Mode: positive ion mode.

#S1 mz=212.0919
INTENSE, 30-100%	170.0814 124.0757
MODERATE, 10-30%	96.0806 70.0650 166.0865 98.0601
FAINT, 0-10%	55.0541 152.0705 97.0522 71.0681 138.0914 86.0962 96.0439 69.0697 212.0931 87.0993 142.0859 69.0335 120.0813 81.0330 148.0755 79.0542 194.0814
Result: Composition C10H14NO4+; not identified further. (p = 1.00). Observed at 3.6 min.
Peaks: 212.0931 precursor | 194.0814 C10H12NO3+ (H2O lost) | 170.0814 C8H12NO3+ (C2H2O lost) | 166.0865 C9H12NO2+ (CH2O2 lost) | 152.0705 C8H10NO2+ (C2H4O2 lost) | 148.0755 C9H10NO+ (CH2O2 + H2O lost) | 142.0859 C7H12NO2+ (C3H2O2 lost) | 138.0914 C8H12NO+ (C2H2O3 lost) | 124.0757 C7H10NO+ (C3H4O3 lost) | 120.0813 C8H10N+ (C2H4O4 lost) | 98.0601 C5H8NO+ | 96.0806 C6H10N+ | 96.0439 C5H6NO+ | 81.0330 C5H5O+ | 79.0542 C6H7+ | 70.0650 C4H8N+ | 69.0697 C5H9+ | 69.0335 C4H5O+ | 55.0541 C4H7+

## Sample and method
Species: Amycolatopsis japonicum
Instrument: Orbitrap ID-X
Preparation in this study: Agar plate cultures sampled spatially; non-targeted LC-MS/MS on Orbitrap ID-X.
Run details: genotype: EDDS gene deletion mutant; setting: agar plate
Study: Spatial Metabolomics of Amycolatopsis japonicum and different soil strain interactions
